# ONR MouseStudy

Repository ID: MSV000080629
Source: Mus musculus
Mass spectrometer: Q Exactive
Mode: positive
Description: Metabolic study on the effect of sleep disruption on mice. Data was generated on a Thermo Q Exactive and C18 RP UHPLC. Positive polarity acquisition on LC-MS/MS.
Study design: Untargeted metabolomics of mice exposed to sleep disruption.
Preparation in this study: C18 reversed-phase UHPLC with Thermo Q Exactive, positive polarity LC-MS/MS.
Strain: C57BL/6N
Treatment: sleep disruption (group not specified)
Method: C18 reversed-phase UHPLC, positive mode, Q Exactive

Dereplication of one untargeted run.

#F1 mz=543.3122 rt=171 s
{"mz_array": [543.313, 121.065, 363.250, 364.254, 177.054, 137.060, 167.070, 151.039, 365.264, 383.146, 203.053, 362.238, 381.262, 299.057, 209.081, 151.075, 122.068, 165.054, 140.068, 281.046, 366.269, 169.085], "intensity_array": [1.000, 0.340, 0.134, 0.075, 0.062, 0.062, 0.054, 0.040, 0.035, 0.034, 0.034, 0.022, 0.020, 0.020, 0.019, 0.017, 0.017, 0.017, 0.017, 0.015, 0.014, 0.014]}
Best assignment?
Ion C26H48NaO10+, likely [M+Na]+ of C26H48O10; structure open.
Annotated peaks: 543.313 C26H48NaO10+ precursor; 381.262 C20H38NaO5+; 365.264 C20H38NaO4+; 363.250 C20H36NaO4+; 281.046 C7H14NaO10+; 209.081 C11H13O4+; 203.053 C6H12NaO6+; 177.054 C10H9O3+; 169.085 C9H13O3+; 167.070 C9H11O3+; 165.054 C9H9O3+; 151.075 C9H11O2+; 151.039 C8H7O3+

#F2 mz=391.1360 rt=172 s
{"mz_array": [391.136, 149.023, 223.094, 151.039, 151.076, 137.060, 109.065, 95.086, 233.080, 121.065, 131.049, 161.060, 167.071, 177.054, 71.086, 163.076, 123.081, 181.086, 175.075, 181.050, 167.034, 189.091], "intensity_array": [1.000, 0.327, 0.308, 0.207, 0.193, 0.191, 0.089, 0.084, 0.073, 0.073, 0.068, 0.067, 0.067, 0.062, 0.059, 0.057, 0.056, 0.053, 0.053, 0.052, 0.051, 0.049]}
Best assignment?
Ion C18H24NaO8+, likely [M+Na]+ of C18H24O8; structure open.
Annotated peaks: 391.136 C18H24NaO8+ precursor; 233.080 C13H13O4+; 223.094 C10H16NaO4+; 189.091 C12H13O2+; 181.086 C10H13O3+; 181.050 C9H9O4+; 177.054 C10H9O3+; 175.075 C11H11O2+; 167.071 C9H11O3+; 167.034 C8H7O4+; 163.076 C10H11O2+; 161.060 C10H9O2+; 151.076 C9H11O2+; 151.039 C8H7O3+; 149.023 C8H5O3+; 131.049 C9H7O+; 123.081 C8H11O+; 109.065 C7H9O+; 95.086 C7H11+; 71.086 C5H11+

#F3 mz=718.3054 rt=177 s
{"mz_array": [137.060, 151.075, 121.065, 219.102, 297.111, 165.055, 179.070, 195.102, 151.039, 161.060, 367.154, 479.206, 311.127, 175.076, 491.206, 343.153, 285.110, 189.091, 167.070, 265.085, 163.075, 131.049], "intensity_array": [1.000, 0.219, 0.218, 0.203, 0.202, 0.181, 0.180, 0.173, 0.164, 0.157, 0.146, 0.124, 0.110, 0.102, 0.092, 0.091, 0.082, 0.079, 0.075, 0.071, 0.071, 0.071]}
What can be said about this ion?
Ion C36H48NO14+, likely [M+NH4]+ of C36H44O14; structure open.
Annotated peaks: 491.206 C29H31O7+; 479.206 C28H31O7+; 367.154 C22H23O5+; 343.153 C20H23O5+; 311.127 C19H19O4+; 297.111 C18H17O4+; 265.085 C17H13O3+; 219.102 C13H15O3+; 195.102 C11H15O3+; 189.091 C12H13O2+; 179.070 C10H11O3+; 175.076 C11H11O2+; 167.070 C9H11O3+; 165.055 C9H9O3+; 163.075 C10H11O2+; 161.060 C10H9O2+; 151.075 C9H11O2+; 151.039 C8H7O3+; 131.049 C9H7O+

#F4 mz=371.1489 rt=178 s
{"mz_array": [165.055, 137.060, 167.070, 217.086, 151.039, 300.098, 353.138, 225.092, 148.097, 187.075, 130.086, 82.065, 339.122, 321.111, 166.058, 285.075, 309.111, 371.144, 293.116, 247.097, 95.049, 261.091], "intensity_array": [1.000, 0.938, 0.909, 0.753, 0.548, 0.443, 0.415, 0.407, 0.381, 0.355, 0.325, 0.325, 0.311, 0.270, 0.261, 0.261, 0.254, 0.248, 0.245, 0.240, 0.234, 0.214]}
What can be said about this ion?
Composition C21H23O6+; not identified further.
Structure candidates for C21H24O7 [M+H-H2O]+, most likely first: Medioresil, COc1cc(C2OCC3C(c4cc(OC)c(O)c(OC)c4)OCC23)ccc1O: 0.17; not listed: 0.83
Annotated peaks: 353.138 C21H21O5+ loss of H2O; 339.122 C20H19O5+ loss of CH4O; 321.111 C20H17O4+ loss of CH6O2; 309.111 C19H17O4+ loss of C2H6O2; 300.098 C17H16O5+•; 293.116 C19H17O3+ loss of C2H6O3; 285.075 C16H13O5+ loss of C5H10O; 261.091 C18H13O2+; 247.097 C14H15O4+; 225.092 C15H13O2+; 217.086 C13H13O3+; 187.075 C12H11O2+; 167.070 C9H11O3+; 165.055 C9H9O3+; 151.039 C8H7O3+; 95.049 C6H7O+

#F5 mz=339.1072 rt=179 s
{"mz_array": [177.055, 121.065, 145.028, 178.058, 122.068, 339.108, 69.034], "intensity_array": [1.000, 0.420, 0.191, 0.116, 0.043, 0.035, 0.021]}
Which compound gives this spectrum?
Composition C16H19O8+; not identified further. Likely class: Cinnamic acids and derivatives.
Annotated peaks: 339.108 C16H19O8+ precursor; 177.055 C10H9O3+; 145.028 C9H5O2+

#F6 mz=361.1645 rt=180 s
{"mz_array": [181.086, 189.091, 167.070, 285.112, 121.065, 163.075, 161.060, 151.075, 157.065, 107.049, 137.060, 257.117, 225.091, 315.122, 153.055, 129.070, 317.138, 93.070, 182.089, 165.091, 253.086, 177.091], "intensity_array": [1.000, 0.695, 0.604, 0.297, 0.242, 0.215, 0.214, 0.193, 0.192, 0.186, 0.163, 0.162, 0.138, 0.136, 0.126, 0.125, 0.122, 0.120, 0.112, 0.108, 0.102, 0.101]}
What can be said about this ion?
Composition C20H25O6+; not identified further.
Annotated peaks: 317.138 C18H21O5+ loss of C2H4O; 315.122 C18H19O5+ loss of C2H6O; 285.112 C17H17O4+ loss of C3H8O2; 257.117 C16H17O3+; 225.091 C15H13O2+; 189.091 C12H13O2+; 181.086 C10H13O3+; 177.091 C11H13O2+; 167.070 C9H11O3+; 165.091 C10H13O2+; 163.075 C10H11O2+; 161.060 C10H9O2+; 157.065 C11H9O+; 153.055 C8H9O3+; 151.075 C9H11O2+; 129.070 C10H9+; 107.049 C7H7O+; 93.070 C7H9+

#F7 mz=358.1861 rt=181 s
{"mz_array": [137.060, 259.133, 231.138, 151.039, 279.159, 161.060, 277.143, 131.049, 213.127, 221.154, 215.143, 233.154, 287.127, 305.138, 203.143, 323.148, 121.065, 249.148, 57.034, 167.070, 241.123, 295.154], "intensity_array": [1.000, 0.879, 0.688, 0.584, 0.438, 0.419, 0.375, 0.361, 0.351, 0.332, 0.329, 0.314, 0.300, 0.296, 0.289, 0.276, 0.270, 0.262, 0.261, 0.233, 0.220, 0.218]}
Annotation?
Ion C17H28NO7+, likely [M+NH4]+ of C17H24O7; structure open.
Annotated peaks: 323.148 C17H23O6+ loss of H2O + NH3; 305.138 C17H21O5+ loss of 2 H2O + NH3; 295.154 C16H23O5+ loss of CH5NO2; 287.127 C17H19O4+ loss of H9NO3; 279.159 C16H23O4+ loss of CH5NO3; 277.143 C16H21O4+ loss of CH7NO3; 259.133 C16H19O3+ loss of CH9NO4; 249.148 C15H21O3+; 241.123 C16H17O2+; 233.154 C15H21O2+; 231.138 C15H19O2+; 221.154 C14H21O2+; 215.143 C15H19O+; 213.127 C15H17O+; 203.143 C14H19O+; 167.070 C9H11O3+; 161.060 C10H9O2+; 151.039 C8H7O3+; 131.049 C9H7O+; 57.034 C3H5O+

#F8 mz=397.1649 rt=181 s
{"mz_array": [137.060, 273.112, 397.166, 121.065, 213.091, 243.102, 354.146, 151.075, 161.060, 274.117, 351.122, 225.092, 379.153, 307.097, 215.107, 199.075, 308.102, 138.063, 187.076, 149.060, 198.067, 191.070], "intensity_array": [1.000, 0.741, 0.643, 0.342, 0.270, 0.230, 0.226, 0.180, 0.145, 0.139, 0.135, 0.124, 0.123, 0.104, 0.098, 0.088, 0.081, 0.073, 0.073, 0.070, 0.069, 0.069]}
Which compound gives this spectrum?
Composition C23H25O6+; not identified further.
Annotated peaks: 397.166 C23H25O6+ precursor; 379.153 C23H23O5+ loss of H2O; 354.146 C21H22O5+•; 351.122 C21H19O5+ loss of C2H6O; 307.097 C19H15O4+ loss of C4H10O2; 273.112 C16H17O4+; 243.102 C15H15O3+; 225.092 C15H13O2+; 215.107 C14H15O2+; 213.091 C14H13O2+; 199.075 C13H11O2+; 191.070 C11H11O3+; 187.076 C12H11O2+; 161.060 C10H9O2+; 151.075 C9H11O2+; 149.060 C9H9O2+

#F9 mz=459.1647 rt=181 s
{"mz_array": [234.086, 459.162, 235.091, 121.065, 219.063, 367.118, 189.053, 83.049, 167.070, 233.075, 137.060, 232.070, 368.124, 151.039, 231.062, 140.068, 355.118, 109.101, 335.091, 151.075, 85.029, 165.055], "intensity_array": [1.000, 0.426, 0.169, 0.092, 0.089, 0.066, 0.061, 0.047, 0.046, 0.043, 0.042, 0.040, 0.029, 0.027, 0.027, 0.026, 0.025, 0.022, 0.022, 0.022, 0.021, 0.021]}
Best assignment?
Ion C22H28NaO9+, likely [M+Na]+ of C22H28O9; structure open.
Structure candidates for C22H28O9 [M+Na]+, most likely first: COc1cc(C(=O)C(CO)Oc2c(OC)cc(CCCO)cc2OC)cc(OC)c1O (in silico): 0.17; not listed: 0.83
Annotated peaks: 459.162 C22H28NaO9+ precursor; 367.118 C21H19O6+ loss of CH9NaO3; 234.086 C11H15NaO4+•; 219.063 C10H12NaO4+; 189.053 C9H10NaO3+; 167.070 C9H11O3+; 83.049 C5H7O+

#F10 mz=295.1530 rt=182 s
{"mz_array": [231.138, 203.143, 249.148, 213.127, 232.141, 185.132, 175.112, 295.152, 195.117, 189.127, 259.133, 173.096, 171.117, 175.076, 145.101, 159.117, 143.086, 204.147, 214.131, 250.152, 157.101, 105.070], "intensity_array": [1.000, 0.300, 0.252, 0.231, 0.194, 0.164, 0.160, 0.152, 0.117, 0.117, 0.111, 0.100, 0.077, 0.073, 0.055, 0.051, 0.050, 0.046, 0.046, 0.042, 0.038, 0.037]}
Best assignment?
Best ion formula, uncertain: C16H23O5+. Another ion of the same compound would help confirm this. Possibly an in-source product of F7.
Annotated peaks: 295.152 C16H23O5+ precursor; 259.133 C16H19O3+ loss of 2 H2O; 249.148 C15H21O3+ loss of CH2O2; 231.138 C15H19O2+ loss of CH2O2 + H2O; 213.127 C15H17O+ loss of CH6O4; 203.143 C14H19O+ loss of C2H4O4; 195.117 C15H15+; 189.127 C13H17O+; 185.132 C14H17+; 175.112 C12H15O+; 175.076 C11H11O2+; 173.096 C12H13O+; 171.117 C13H15+; 159.117 C12H15+; 145.101 C11H13+; 143.086 C11H11+

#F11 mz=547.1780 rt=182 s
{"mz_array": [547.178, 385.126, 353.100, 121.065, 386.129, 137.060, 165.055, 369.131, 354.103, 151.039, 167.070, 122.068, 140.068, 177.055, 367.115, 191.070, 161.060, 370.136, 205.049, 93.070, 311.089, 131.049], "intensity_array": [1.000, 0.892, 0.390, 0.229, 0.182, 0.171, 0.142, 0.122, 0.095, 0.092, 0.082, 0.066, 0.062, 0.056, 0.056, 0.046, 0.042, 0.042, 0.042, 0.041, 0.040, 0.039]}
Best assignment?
Ion C25H32NaO12+, likely [M+Na]+ of C25H32O12; structure open. Likely class: Prenol lipids.
Structure candidates for C25H32O12 [M+Na]+, most likely first: Ligstroside, CC=C1C(OC2OC(CO)C(O)C(O)C2O)OC=C(C(=O)OC)C1CC(=O)OCCc1ccc(O)cc1: 0.50; CC=C1C(OC2OC(CO)C(O)C(O)C2O)OC=C(C(=O)OC)C1CC(=O)Oc1ccccc1CCO: 0.04; not listed: 0.46
Annotated peaks: 547.178 C25H32NaO12+ precursor; 385.126 C19H22NaO7+; 367.115 C19H20NaO6+; 353.100 C18H18NaO6+; 311.089 C16H16NaO5+; 205.049 C11H9O4+; 191.070 C11H11O3+; 177.055 C10H9O3+; 167.070 C9H11O3+; 165.055 C9H9O3+; 161.060 C10H9O2+; 151.039 C8H7O3+; 131.049 C9H7O+; 93.070 C7H9+

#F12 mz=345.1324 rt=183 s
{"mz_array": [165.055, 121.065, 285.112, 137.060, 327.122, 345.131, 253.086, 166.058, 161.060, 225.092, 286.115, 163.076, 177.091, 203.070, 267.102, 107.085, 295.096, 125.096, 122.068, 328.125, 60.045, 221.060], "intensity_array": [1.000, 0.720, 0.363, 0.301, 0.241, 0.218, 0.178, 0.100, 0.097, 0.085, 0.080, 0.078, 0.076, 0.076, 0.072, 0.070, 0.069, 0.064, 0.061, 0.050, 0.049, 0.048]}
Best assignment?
Composition C19H21O6+; not identified further.
Annotated peaks: 345.131 C19H21O6+ precursor; 327.122 C19H19O5+ loss of H2O; 295.096 C18H15O4+ loss of CH6O2; 285.112 C17H17O4+ loss of C2H4O2; 267.102 C17H15O3+ loss of C2H6O3; 253.086 C16H13O3+ loss of C3H8O3; 225.092 C15H13O2+; 203.070 C12H11O3+; 177.091 C11H13O2+; 165.055 C9H9O3+; 163.076 C10H11O2+; 161.060 C10H9O2+; 125.096 C8H13O+; 107.085 C8H11+

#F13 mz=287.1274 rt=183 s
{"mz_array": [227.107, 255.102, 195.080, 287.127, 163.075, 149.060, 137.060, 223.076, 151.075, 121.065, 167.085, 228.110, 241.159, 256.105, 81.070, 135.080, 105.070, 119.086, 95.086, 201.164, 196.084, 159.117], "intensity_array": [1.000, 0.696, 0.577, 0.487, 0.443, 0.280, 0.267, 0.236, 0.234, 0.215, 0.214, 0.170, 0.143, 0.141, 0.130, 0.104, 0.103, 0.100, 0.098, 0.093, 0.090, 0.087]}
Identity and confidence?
Composition C17H19O4+; not identified further. Likely class: Stilbenes. May be an in-source fragment of F7.
Annotated peaks: 287.127 C17H19O4+ precursor; 255.102 C16H15O3+ loss of CH4O; 227.107 C15H15O2+ loss of C2H4O2; 223.076 C15H11O2+ loss of C2H8O2; 195.080 C14H11O+ loss of C3H8O3; 167.085 C13H11+; 163.075 C10H11O2+; 159.117 C12H15+; 151.075 C9H11O2+; 149.060 C9H9O2+; 135.080 C9H11O+; 119.086 C9H11+; 105.070 C8H9+; 95.086 C7H11+; 81.070 C6H9+

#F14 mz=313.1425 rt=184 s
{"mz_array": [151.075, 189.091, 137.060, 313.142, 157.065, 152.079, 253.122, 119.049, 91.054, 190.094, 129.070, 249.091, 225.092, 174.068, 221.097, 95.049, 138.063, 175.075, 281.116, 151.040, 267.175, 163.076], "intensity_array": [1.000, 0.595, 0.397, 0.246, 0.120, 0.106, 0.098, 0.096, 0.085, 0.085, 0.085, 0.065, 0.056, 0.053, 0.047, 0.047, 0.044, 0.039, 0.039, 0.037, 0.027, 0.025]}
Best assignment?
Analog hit: 1-(4-hydroxy-3-methoxyphenyl)-6-methoxy-2,3-dimethyl-3,4-dihydro-1H-naphthalene-2,7-diol | COc1cc(C2c3cc(O)c(OC)cc3CC(C)C2(C)O)ccc1O | [M+H-H2O]+ | delta -14.0157 | -CH2. That gives C19H21O4+. The formula is firmer than the structure.
Annotated peaks: 313.142 C19H21O4+ precursor; 225.092 C15H13O2+ loss of C4H8O2; 189.091 C12H13O2+; 175.075 C11H11O2+; 157.065 C11H9O+; 151.075 C9H11O2+; 129.070 C10H9+; 119.049 C8H7O+; 91.054 C7H7+

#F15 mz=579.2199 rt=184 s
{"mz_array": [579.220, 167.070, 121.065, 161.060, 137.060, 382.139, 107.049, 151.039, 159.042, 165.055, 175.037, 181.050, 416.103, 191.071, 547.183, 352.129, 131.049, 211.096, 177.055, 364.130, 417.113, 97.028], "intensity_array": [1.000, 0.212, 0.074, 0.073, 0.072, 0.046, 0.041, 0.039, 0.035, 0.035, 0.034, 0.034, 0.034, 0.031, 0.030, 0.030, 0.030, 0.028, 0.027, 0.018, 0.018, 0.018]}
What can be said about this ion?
Ion C30H36NaO10+, likely [M+Na]+ of C30H36O10; structure open.
Annotated peaks: 579.220 C30H36NaO10+ precursor; 211.096 C11H15O4+; 191.071 C11H11O3+; 181.050 C9H9O4+; 177.055 C10H9O3+; 175.037 C8H8NaO3+; 167.070 C9H11O3+; 165.055 C9H9O3+; 161.060 C10H9O2+; 159.042 C8H8NaO2+; 151.039 C8H7O3+; 131.049 C9H7O+; 107.049 C7H7O+; 97.028 C5H5O2+

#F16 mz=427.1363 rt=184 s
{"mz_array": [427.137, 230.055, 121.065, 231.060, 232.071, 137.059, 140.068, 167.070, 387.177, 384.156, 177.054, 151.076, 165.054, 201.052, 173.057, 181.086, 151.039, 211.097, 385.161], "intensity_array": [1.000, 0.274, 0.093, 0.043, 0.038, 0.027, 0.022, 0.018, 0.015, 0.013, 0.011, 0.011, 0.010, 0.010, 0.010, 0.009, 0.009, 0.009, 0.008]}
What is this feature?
Ion C21H24NaO8+, likely [M+Na]+ of C21H24O8; structure open.
Structure candidates for C21H24O8 [M+Na]+, most likely first: armaosigenin, COc1cc(C(O)C(CO)Oc2c(OC)cc(C=CC=O)cc2OC)ccc1O: 0.10; not listed: 0.90
Annotated peaks: 427.137 C21H24NaO8+ precursor; 232.071 C11H13NaO4+•; 230.055 C11H11NaO4+•; 167.070 C9H11O3+

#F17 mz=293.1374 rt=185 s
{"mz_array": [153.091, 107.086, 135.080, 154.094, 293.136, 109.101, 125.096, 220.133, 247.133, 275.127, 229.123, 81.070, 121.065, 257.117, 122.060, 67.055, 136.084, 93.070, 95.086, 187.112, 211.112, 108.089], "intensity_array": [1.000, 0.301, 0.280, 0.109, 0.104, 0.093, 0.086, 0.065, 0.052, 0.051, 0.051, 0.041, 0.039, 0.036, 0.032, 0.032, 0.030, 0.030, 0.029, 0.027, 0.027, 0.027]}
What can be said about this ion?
Best ion formula, uncertain: C16H21O5+.
Annotated peaks: 293.136 C16H21O5+ precursor; 275.127 C16H19O4+ loss of H2O; 247.133 C15H19O3+ loss of CH2O2; 229.123 C15H17O2+ loss of CH2O2 + H2O; 153.091 C9H13O2+; 135.080 C9H11O+; 125.096 C8H13O+; 109.101 C8H13+; 107.086 C8H11+; 81.070 C6H9+

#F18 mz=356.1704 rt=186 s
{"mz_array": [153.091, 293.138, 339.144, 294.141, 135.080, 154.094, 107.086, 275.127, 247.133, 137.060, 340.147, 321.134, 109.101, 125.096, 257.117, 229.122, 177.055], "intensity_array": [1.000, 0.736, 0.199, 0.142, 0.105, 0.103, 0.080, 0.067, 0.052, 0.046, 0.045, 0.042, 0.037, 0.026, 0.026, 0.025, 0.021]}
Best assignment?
Ion C17H26NO7+, likely [M+NH4]+ of C17H22O7; structure open.
Annotated peaks: 339.144 C17H23O7+ loss of NH3; 321.134 C17H21O6+ loss of H2O + NH3; 293.138 C16H21O5+ loss of CH5NO2; 275.127 C16H19O4+ loss of CH7NO3; 247.133 C15H19O3+; 153.091 C9H13O2+; 135.080 C9H11O+; 107.086 C8H11+

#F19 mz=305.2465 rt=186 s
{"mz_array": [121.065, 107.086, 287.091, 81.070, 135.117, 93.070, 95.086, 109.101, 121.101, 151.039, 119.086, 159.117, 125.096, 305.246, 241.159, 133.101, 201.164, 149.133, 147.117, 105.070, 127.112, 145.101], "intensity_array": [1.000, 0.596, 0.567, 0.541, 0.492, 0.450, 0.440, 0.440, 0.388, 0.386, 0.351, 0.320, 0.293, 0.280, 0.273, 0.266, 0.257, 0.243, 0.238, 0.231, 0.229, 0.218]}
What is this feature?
Composition C20H33O2+; not identified further.
Annotated peaks: 305.246 C20H33O2+ precursor; 201.164 C15H21+; 159.117 C12H15+; 149.133 C11H17+; 147.117 C11H15+; 145.101 C11H13+; 135.117 C10H15+; 133.101 C10H13+; 127.112 C8H15O+; 125.096 C8H13O+; 121.101 C9H13+; 119.086 C9H11+; 109.101 C8H13+; 107.086 C8H11+; 105.070 C8H9+; 95.086 C7H11+; 93.070 C7H9+; 81.070 C6H9+

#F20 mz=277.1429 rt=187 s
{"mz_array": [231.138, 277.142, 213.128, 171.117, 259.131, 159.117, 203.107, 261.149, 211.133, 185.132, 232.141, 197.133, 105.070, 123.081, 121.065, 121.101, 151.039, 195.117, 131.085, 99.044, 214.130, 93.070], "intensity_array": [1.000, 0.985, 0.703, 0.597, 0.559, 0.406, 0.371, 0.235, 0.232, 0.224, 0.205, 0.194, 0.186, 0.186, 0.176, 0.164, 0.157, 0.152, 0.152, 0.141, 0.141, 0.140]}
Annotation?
Composition C16H21O4+; not identified further.
Annotated peaks: 277.142 C16H21O4+ precursor; 231.138 C15H19O2+ loss of CH2O2; 213.128 C15H17O+ loss of CH2O2 + H2O; 211.133 C12H19O3+ loss of C4H2O; 203.107 C13H15O2+ loss of C3H6O2; 197.133 C15H17+ loss of CH4O4; 195.117 C15H15+ loss of CH6O4; 185.132 C14H17+ loss of C2H4O4; 171.117 C13H15+; 159.117 C12H15+; 151.039 C8H7O3+; 131.085 C10H11+; 123.081 C8H11O+; 121.101 C9H13+; 105.070 C8H9+; 99.044 C5H7O2+; 93.070 C7H9+

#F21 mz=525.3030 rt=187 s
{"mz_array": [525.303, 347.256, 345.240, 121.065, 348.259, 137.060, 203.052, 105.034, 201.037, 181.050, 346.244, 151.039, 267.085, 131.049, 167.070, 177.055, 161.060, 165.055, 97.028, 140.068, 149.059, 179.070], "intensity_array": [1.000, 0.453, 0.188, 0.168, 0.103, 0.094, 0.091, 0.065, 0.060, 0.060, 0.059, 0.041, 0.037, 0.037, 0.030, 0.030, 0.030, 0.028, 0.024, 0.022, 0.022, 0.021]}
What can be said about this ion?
Ion C26H46NaO9+, likely [M+Na]+ of C26H46O9; structure open.
Annotated peaks: 525.303 C26H46NaO9+ precursor; 347.256 C20H36NaO3+; 345.240 C20H34NaO3+; 267.085 C11H16NaO6+; 203.052 C6H12NaO6+; 201.037 C6H10NaO6+; 181.050 C9H9O4+; 179.070 C10H11O3+; 177.055 C10H9O3+; 167.070 C9H11O3+; 165.055 C9H9O3+; 161.060 C10H9O2+; 151.039 C8H7O3+; 149.059 C9H9O2+; 131.049 C9H7O+; 105.034 C7H5O+; 97.028 C5H5O2+

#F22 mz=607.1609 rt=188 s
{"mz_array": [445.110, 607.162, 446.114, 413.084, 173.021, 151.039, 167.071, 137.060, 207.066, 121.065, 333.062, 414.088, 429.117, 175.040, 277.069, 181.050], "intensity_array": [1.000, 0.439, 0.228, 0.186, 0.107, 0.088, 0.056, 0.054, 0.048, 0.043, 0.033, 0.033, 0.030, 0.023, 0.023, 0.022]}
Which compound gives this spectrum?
Ion C26H32NaO15+, likely [M+Na]+ of C26H32O15; structure open.
Structure candidates for C26H32O15 [M+Na]+, most likely first: COC(=O)C1=COC(OC2OC(CO)C(O)C(O)C2O)C2C(CO)C(O)C(OC(=O)C=Cc3ccc(O)c(O)c3)C12: 0.06; COC(=O)C1=COC(OC2OC(OC)C(O)C(O)C2O)C2C(CO)C(O)C(OC(=O)C=Cc3ccc(O)c(O)c3)C12: 0.05; not listed: 0.89
Annotated peaks: 607.162 C26H32NaO15+ precursor; 445.110 C20H22NaO10+; 413.084 C19H18NaO9+; 207.066 C11H11O4+; 173.021 C8H6NaO3+; 167.071 C9H11O3+; 151.039 C8H7O3+

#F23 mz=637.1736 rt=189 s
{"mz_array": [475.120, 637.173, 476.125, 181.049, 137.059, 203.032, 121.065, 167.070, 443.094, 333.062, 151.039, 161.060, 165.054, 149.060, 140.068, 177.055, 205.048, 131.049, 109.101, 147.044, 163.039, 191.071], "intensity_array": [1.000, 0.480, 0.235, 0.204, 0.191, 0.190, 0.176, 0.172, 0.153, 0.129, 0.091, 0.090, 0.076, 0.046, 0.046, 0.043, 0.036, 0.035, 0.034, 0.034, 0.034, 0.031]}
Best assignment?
Ion C27H34NaO16+, likely [M+Na]+ of C27H34O16; structure open.
Annotated peaks: 637.173 C27H34NaO16+ precursor; 475.120 C21H24NaO11+; 443.094 C20H20NaO10+; 203.032 C9H8NaO4+; 181.049 C9H9O4+; 177.055 C10H9O3+; 167.070 C9H11O3+; 165.054 C9H9O3+; 161.060 C10H9O2+; 151.039 C8H7O3+; 149.060 C9H9O2+

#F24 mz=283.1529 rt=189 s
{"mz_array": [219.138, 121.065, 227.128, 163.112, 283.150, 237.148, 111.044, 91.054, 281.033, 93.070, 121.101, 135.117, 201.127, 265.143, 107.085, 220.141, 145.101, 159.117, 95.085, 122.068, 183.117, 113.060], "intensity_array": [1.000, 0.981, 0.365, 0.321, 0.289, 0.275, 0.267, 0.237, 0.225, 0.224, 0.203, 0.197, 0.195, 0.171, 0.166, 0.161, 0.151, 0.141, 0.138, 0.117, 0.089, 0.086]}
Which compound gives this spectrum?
Composition C15H23O5+; not identified further.
Annotated peaks: 265.143 C15H21O4+ loss of H2O; 237.148 C14H21O3+ loss of CH2O2; 227.128 C12H19O4+ loss of C3H4O; 219.138 C14H19O2+ loss of CH2O2 + H2O; 201.127 C14H17O+ loss of CH6O4; 183.117 C14H15+; 163.112 C11H15O+; 159.117 C12H15+; 145.101 C11H13+; 135.117 C10H15+; 121.101 C9H13+; 113.060 C6H9O2+; 111.044 C6H7O2+; 107.085 C8H11+; 95.085 C7H11+; 93.070 C7H9+; 91.054 C7H7+

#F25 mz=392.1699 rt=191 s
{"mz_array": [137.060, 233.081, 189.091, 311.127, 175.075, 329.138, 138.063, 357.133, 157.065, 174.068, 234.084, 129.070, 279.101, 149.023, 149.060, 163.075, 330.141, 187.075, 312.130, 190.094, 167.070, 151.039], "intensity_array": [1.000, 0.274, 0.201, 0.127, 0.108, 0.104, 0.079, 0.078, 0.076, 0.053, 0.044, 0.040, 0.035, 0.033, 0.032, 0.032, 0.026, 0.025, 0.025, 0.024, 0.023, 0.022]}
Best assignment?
Neutral formula C20H22O7 ([M+NH4]+); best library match Nortrachelogenin, SMILES COc1cc(CC2COC(=O)C2(O)Cc2ccc(O)c(OC)c2)ccc1O. Belongs to Furanoid lignans.
Annotated peaks: 357.133 C20H21O6+ loss of H2O + NH3; 329.138 C19H21O5+ loss of CH5NO2; 311.127 C19H19O4+ loss of CH7NO3; 279.101 C18H15O3+; 233.081 C13H13O4+; 189.091 C12H13O2+; 187.075 C12H11O2+; 175.075 C11H11O2+; 163.075 C10H11O2+; 157.065 C11H9O+; 149.060 C9H9O2+; 129.070 C10H9+
